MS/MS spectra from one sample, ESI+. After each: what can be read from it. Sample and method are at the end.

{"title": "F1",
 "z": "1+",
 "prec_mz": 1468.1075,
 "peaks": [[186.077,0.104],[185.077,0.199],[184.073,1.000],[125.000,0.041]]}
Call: No confident match or formula. RT 50.1 min.

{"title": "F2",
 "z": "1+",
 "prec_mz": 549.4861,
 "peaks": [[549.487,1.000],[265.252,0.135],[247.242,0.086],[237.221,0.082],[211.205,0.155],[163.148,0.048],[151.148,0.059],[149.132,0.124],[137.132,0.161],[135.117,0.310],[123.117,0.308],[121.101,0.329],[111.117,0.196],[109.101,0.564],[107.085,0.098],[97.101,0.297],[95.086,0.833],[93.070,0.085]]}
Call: The ion is C35H65O4+. Likely class: Glycerolipids. RT 50.8 min.
Peaks:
93.070 = C7H9+
95.086 = C7H11+
97.101 = C7H13+
107.085 = C8H11+
109.101 = C8H13+
111.117 = C8H15+
121.101 = C9H13+
123.117 = C9H15+
135.117 = C10H15+
137.132 = C10H17+
149.132 = C11H17+
151.148 = C11H19+
163.148 = C12H19+
211.205 = C14H27O+
237.221 = C16H29O+
247.242 = C18H31+
265.252 = C18H33O+
549.487 = precursor

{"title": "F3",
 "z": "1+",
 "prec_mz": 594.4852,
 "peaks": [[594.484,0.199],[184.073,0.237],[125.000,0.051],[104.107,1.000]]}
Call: The ion is C32H69NO6P+. Likely class: Glycerophospholipids. RT 49.8 min.
Peaks:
104.107 = C5H14NO+
125.000 = C2H6O4P+
184.073 = C5H15NO4P+
594.484 = precursor

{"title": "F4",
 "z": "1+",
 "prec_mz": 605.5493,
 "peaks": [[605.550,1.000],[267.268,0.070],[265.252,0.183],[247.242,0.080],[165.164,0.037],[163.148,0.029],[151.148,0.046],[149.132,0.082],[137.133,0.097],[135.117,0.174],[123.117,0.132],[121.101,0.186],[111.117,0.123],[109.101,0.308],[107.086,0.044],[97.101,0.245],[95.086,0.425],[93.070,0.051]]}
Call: Likely formula C39H74O5 ([M+H-H2O]+, ion C39H73O4+). RT 50.7 min.
Peaks:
93.070 = C7H9+
95.086 = C7H11+
97.101 = C7H13+
107.086 = C8H11+
109.101 = C8H13+
111.117 = C8H15+
121.101 = C9H13+
123.117 = C9H15+
135.117 = C10H15+
137.133 = C10H17+
149.132 = C11H17+
151.148 = C11H19+
163.148 = C12H19+
165.164 = C12H21+
247.242 = C18H31+
265.252 = C18H33O+
267.268 = C18H35O+
605.550 = precursor

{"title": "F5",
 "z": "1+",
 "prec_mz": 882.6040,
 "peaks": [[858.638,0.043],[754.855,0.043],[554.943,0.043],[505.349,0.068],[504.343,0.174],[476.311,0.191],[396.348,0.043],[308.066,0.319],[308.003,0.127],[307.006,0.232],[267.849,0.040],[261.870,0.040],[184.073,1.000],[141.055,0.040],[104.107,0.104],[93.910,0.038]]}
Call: Level 3: PC 44:10 | C52H84NO8P | [M+H]+. RT 50.9 min.
Peaks:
104.107 = C5H14NO+
141.055 = C7H9O3+
184.073 = C5H15NO4P+
308.066 = C11H17O8P+•
396.348 = C24H46NO3+
476.311 = C24H47NO6P+
504.343 = C26H51NO6P+

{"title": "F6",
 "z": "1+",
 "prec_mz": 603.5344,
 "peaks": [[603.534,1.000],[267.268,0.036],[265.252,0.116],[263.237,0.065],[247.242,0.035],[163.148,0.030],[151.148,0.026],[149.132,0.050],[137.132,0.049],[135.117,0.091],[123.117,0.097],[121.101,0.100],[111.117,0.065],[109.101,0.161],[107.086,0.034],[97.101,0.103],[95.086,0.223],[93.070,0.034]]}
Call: Likely formula C39H72O5 ([M+H-H2O]+, ion C39H71O4+). Likely class: Glycerolipids. RT 50.6 min.
Peaks:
93.070 = C7H9+
95.086 = C7H11+
97.101 = C7H13+
107.086 = C8H11+
109.101 = C8H13+
111.117 = C8H15+
121.101 = C9H13+
123.117 = C9H15+
135.117 = C10H15+
137.132 = C10H17+
149.132 = C11H17+
151.148 = C11H19+
163.148 = C12H19+
247.242 = C18H31+
263.237 = C18H31O+
265.252 = C18H33O+
267.268 = C18H35O+
603.534 = precursor

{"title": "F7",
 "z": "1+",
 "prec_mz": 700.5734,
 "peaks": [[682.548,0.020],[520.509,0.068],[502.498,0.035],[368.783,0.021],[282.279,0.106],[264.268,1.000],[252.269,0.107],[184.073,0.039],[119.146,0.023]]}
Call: Lipid: HexCer 18:1;O2/16:0 (C40H77NO8, [M+H]+). RT 50.0 min.
Peaks:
252.269 = C17H34N+
264.268 = C18H34N+
282.279 = C18H36NO+
520.509 = C34H66NO2+ (loss of C6H12O6)

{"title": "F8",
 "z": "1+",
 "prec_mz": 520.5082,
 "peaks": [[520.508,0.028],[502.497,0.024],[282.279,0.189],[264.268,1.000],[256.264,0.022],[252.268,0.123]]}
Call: Fragments are those of a ceramide. Mass fits Cer 18:1;O2/16:0, C34H67NO3, as [M+H-H2O]+. RT 50.2 min.
Peaks:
252.268 = C17H34N+
264.268 = C18H34N+
282.279 = C18H36NO+
520.508 = precursor

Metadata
Sample origin: Homo sapiens
MS platform: LTQ Orbitrap Velos
Time: 48 h
Extract: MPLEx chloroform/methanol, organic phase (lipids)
Treatment: mock infection
Material: cultured lung cells, lipid extract
Method: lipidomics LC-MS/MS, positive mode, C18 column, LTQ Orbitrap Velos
Strain: Calu-3
Project: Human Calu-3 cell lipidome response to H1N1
